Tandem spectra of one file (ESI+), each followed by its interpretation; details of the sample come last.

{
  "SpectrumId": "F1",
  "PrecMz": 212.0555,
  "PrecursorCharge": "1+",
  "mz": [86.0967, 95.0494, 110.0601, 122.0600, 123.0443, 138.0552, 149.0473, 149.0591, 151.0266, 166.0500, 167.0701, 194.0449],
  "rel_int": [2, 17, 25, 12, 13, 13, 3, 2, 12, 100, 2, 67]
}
Assigned ions: 194.0449 C9H8NO4+, 166.0500 C8H8NO3+. Ion formula C9H10NO5+; adduct and structure open. Likely class: Benzoxazines. Elutes at 114 s.

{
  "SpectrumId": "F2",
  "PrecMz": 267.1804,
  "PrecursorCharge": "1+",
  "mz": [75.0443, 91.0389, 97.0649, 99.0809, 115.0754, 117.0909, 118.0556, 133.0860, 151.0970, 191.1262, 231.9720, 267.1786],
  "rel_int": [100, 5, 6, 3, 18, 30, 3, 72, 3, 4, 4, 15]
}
Peaks explained: 133.0860 C6H13O3+, 117.0909 C6H13O2+, 115.0754 C6H11O2+, 97.0649 C6H9O+, 91.0389 C3H7O3+, 75.0443 C3H7O2+. C12H27O6+; most likely C12H26O6 as [M+H]+. No structure assigned. Elutes at 117 s.
Possible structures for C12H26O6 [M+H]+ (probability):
- 17% 1-[2,3-bis(2-hydroxypropoxy)propoxy]propan-2-ol, CC(O)COCC(COCC(C)O)OCC(C)O
- 7% CC(O)COCC(O)COCC(C)OCC(C)O (in silico)
- 4% 3-[2,3-bis(3-hydroxypropoxy)propoxy]propan-1-ol, OCCCOCC(COCCCO)OCCCO
- 4% 2-[2,3-bis(2-hydroxypropoxy)propoxy]propan-1-ol, CC(O)COCC(COC(C)CO)OCC(C)O
- 68% something else

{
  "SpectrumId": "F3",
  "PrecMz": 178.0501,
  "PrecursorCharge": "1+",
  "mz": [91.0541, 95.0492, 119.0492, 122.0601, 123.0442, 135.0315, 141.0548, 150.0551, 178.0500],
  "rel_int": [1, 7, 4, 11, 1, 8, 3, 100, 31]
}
Fragments: 150.0551 C8H8NO2+, 122.0601 C7H8NO+. Ion formula C9H8NO3+; adduct and structure open. Elutes at 121 s.

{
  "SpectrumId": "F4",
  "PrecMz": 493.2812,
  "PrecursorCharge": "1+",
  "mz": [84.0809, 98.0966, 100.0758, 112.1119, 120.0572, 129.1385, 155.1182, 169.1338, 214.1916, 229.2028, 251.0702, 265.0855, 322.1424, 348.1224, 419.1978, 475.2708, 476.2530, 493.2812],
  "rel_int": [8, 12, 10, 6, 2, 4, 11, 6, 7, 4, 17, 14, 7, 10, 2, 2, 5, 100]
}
Fragment formulas: 265.0855 C17H13O3+, 251.0702 C16H11O3+, 155.1182 C8H15N2O+, 98.0966 C6H12N+. C28H37N4O4+; most likely C28H36N4O4 as [M+H]+. No structure assigned. Elutes at 124 s.
Possible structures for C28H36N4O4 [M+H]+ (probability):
- 28% O=C1C2c3cc(ccc3OC2c2ccc(O)cc2)C2CC(O)=NCCCN1CCCCNCCCN2
- 17% O=C1CC2NCCCNCCCCN(CCCN1)C(=O)C=Cc1ccc(O)c(c1)Oc1ccc2cc1
- 5% O=C1CC2NCCCCNCCCN(CCCN1)C(=O)C1c3cc2ccc3OC1c1ccc(O)cc1
- 4% O=C1CC2NCCCNCCCCN(CCCN1)C(=O)C1c3c(cccc32)OC1c1ccc(O)cc1
- 46% something else

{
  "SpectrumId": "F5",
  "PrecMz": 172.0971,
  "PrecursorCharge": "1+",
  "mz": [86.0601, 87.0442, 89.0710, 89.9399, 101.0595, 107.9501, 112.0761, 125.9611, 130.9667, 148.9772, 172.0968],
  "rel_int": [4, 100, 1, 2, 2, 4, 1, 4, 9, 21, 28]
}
Ion formula C8H14NO3+; adduct and structure open. May be an in-source fragment. Elutes at 146 s.

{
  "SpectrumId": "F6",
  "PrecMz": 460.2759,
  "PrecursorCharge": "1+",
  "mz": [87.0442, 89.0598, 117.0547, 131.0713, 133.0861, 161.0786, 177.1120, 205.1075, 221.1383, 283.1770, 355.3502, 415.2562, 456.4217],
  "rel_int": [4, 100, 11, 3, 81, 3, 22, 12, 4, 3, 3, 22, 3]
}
Fragment formulas: 415.2562 C18H39O10+, 133.0861 C6H13O3+, 89.0598 C4H9O2+. C19H42NO11+; most likely C19H38O11 as [M+NH4]+. No structure assigned. Likely class: Carboxylic acids and derivatives. Elutes at 148 s.
Possible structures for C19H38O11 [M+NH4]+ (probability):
- 18% O=COCCOCCOCCOCCOCCOCCOCCOCCOCCO (in silico)
- 12% O=C(O)CCOCCOCCOCCOCCOCCOCCOCCOCCO
- 70% something else

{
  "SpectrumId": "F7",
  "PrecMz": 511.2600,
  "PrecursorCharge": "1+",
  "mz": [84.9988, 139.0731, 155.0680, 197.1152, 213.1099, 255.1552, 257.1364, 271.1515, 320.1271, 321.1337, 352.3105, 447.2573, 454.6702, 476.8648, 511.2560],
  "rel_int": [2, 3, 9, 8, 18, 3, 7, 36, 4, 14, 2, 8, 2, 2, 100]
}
Unassigned. Elutes at 154 s.

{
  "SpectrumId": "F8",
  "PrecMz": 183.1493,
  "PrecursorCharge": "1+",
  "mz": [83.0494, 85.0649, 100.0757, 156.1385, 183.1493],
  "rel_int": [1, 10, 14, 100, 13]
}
Fragments: 156.1385 C9H18NO+, 100.0757 C5H10NO+, 85.0649 C5H9O+. C10H19N2O+; most likely C10H18N2O as [M+H]+. No structure assigned. Elutes at 176 s.

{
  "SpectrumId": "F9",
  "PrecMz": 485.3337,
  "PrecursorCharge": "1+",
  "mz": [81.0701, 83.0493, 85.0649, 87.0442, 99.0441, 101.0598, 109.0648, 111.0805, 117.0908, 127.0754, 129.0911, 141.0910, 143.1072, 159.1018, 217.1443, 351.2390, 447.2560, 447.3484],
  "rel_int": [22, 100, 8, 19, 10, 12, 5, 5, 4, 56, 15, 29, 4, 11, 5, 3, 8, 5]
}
Assigned ions: 141.0910 C8H13O2+, 127.0754 C7H11O2+, 83.0493 C5H7O+, 81.0701 C6H9+. C23H49O10+; most likely C23H48O10 as [M+H]+. No structure assigned. Likely class: Organooxygen compounds. Elutes at 188 s.

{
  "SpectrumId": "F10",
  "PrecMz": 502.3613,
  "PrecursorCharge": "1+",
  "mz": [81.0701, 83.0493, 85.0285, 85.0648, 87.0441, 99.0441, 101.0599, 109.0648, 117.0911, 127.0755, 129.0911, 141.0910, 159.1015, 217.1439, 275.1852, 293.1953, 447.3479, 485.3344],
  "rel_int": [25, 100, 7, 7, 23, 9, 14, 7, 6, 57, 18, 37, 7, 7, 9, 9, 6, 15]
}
Peaks explained: 127.0755 C7H11O2+, 83.0493 C5H7O+. C23H52NO10+; most likely C23H48O10 as [M+NH4]+. No structure assigned. Elutes at 189 s.

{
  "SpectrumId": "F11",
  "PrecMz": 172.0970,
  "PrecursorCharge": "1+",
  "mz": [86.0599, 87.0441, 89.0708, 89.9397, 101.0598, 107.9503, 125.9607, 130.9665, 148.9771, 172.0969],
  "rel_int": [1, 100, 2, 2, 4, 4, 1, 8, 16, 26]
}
Ion formula C8H14NO3+; adduct and structure open. May be an in-source fragment. Elutes at 190 s.

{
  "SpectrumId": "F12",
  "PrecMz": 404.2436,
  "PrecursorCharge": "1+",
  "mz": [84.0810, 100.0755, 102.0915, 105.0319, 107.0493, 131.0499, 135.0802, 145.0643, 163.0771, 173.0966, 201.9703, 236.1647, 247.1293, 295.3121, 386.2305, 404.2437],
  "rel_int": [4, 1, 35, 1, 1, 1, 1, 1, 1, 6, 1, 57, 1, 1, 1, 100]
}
Peaks explained: 236.1647 C14H22NO2+, 173.0966 C12H13O+, 102.0915 C5H12NO+, 84.0810 C5H10N+. C23H34NO5+; most likely C23H33NO5 as [M+H]+. No structure assigned. Elutes at 201 s.
Possible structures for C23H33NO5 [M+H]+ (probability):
- 14% CN(C)CC(O)COc1ccc(C(C)(C)c2ccc(OCC(O)CO)cc2)cc1 (in silico)
- 7% CCNCC(O)COc1ccc(C(C)(C)c2ccc(OCC(O)CO)cc2)cc1 (in silico)
- 79% something else

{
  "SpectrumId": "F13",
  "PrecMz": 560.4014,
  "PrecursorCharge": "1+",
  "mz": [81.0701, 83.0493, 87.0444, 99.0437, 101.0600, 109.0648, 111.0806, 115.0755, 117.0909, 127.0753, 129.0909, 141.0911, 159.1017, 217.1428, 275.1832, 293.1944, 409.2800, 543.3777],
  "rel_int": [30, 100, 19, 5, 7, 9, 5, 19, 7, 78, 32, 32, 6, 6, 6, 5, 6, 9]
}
C26H58NO11+; most likely C26H54O11 as [M+NH4]+. No structure assigned. Elutes at 212 s.

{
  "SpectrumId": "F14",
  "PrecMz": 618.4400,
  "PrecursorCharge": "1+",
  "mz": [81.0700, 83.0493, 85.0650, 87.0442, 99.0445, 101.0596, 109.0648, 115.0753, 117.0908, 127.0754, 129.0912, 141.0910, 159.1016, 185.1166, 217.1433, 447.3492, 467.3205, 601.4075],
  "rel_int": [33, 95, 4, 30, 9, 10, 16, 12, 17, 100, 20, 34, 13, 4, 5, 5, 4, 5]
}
Fragments: 127.0754 C7H11O2+, 83.0493 C5H7O+. C29H64NO12+; most likely C29H60O12 as [M+NH4]+. No structure assigned. Elutes at 226 s.

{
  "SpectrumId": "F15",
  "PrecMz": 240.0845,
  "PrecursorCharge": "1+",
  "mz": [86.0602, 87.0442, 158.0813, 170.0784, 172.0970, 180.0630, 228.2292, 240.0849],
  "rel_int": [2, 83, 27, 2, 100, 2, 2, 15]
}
C9H15NNaO5+; most likely C9H15NO5 as [M+Na]+. No structure assigned. Likely class: Carboxylic acids and derivatives. Another ion of the same compound would help confirm this. Elutes at 231 s.

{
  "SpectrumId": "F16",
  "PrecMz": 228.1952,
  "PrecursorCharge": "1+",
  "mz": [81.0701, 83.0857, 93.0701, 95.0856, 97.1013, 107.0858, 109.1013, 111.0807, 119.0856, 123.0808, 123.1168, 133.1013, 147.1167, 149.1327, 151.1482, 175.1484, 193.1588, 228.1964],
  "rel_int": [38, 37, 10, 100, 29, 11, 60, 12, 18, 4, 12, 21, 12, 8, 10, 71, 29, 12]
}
Ion formula C13H26NO2+; adduct and structure open. Likely class: Fatty Acyls. Elutes at 239 s.

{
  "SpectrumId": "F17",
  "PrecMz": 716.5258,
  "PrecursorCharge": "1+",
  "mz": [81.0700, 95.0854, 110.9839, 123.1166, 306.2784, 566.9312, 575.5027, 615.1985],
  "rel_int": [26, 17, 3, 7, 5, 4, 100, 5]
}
Fragments are those of a phosphatidylethanolamine. Mass fits PE 34:2, C39H74NO8P, as [M+H]+. Sum composition; the individual chains are not resolved. Elutes at 249 s.

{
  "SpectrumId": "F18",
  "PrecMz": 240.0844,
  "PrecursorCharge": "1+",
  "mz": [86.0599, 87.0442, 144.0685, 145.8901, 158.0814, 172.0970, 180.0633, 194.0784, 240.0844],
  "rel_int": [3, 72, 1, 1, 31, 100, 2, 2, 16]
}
C9H15NNaO5+; most likely C9H15NO5 as [M+Na]+. No structure assigned. Likely class: Carboxylic acids and derivatives. Another ion of the same compound would help confirm this. Elutes at 250 s.

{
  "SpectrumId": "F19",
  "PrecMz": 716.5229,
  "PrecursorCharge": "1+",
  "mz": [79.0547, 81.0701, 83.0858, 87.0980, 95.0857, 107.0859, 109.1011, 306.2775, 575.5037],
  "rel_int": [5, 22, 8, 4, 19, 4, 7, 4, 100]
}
Peaks explained: 575.5037 C37H67O4+, 95.0857 C7H11+, 81.0701 C6H9+. Fragments are those of a phosphatidylethanolamine. Mass fits PE 34:2, C39H74NO8P, as [M+H]+. Sum composition; the individual chains are not resolved. Elutes at 251 s.

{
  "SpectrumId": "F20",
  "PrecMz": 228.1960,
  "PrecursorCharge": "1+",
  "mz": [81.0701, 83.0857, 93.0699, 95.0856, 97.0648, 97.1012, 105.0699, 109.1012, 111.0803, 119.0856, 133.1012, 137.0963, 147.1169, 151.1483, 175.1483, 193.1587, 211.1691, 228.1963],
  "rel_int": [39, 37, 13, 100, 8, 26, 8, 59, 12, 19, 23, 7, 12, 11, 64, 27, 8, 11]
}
Ion formula C13H26NO2+; adduct and structure open. Likely class: Fatty Acyls. Elutes at 252 s.

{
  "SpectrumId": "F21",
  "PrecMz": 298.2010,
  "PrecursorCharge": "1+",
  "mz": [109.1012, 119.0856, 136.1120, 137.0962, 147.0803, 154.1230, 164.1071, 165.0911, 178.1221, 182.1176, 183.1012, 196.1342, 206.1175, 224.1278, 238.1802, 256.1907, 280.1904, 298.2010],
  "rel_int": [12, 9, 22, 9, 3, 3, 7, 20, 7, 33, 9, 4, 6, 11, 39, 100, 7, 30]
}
Peaks explained: 256.1907 C14H26NO3+, 238.1802 C14H24NO2+. Ion formula probably C16H28NO4+. Elutes at 254 s.

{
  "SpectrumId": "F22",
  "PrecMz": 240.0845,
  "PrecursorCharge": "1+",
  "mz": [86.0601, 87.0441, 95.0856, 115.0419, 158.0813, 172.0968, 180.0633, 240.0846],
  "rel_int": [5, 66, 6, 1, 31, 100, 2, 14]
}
C9H15NNaO5+; most likely C9H15NO5 as [M+Na]+. No structure assigned. Likely class: Carboxylic acids and derivatives. Another ion of the same compound would help confirm this. Elutes at 256 s.

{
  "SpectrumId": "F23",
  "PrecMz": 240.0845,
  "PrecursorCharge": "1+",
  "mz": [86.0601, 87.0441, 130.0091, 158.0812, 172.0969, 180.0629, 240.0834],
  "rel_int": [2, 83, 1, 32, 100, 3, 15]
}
C9H15NNaO5+; most likely C9H15NO5 as [M+Na]+. No structure assigned. Likely class: Carboxylic acids and derivatives. Another ion of the same compound would help confirm this. Elutes at 262 s.

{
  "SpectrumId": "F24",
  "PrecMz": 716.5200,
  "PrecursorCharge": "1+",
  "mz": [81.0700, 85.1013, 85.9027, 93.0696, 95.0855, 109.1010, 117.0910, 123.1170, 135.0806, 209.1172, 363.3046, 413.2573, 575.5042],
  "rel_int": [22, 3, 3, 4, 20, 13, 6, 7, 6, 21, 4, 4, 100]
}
Assigned ions: 575.5042 C37H67O4+, 209.1172 C12H17O3+, 123.1170 C9H15+, 109.1010 C8H13+, 95.0855 C7H11+, 81.0700 C6H9+. Fragments are those of a phosphatidylethanolamine. Mass fits PE 34:2, C39H74NO8P, as [M+H]+. Sum composition; the individual chains are not resolved. Elutes at 262 s.

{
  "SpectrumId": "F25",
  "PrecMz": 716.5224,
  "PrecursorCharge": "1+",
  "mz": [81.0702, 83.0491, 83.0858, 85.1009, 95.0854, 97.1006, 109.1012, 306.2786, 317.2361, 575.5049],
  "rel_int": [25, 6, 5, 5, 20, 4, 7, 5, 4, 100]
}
Fragment formulas: 575.5049 C37H67O4+, 109.1012 C8H13+, 95.0854 C7H11+, 81.0702 C6H9+. Level 3: PE 34:2 | C39H74NO8P | [M+H]+. Sum composition; the individual chains are not resolved. Elutes at 265 s.

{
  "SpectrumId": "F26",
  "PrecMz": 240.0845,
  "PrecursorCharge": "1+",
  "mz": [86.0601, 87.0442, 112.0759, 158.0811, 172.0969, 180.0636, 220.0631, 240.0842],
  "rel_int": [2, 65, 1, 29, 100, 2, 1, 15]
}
C9H15NNaO5+; most likely C9H15NO5 as [M+Na]+. No structure assigned. Likely class: Carboxylic acids and derivatives. Another ion of the same compound would help confirm this. Elutes at 268 s.

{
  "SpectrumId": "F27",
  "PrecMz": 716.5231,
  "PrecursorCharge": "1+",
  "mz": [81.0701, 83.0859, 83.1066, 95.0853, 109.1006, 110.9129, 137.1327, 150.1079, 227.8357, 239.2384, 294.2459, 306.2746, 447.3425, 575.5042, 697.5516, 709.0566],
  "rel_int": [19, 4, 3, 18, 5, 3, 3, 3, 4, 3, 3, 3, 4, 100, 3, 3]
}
Main product ions: 575.5042 C37H67O4+, 81.0701 C6H9+. Lipid: PE 34:2 (C39H74NO8P, [M+H]+). Only the total of carbons and double bonds is known. Elutes at 270 s.

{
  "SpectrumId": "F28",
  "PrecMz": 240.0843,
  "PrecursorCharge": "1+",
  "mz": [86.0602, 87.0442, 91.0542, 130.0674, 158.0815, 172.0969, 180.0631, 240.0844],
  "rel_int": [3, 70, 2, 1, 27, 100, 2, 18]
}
C9H15NNaO5+; most likely C9H15NO5 as [M+Na]+. No structure assigned. Likely class: Carboxylic acids and derivatives. Another ion of the same compound would help confirm this. Elutes at 274 s.

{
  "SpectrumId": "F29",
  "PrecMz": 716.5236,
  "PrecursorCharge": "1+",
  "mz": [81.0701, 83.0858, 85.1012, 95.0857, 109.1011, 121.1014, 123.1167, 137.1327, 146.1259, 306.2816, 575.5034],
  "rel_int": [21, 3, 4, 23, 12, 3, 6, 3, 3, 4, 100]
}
Fragments: 575.5034 C37H67O4+, 95.0857 C7H11+, 81.0701 C6H9+. phosphatidylethanolamine; PE 34:2; C39H74NO8P; [M+H]+. Elutes at 276 s.

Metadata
Instrument: Q-Exactive
Run type: blank
Data set: Corn Time Laps II
Tags: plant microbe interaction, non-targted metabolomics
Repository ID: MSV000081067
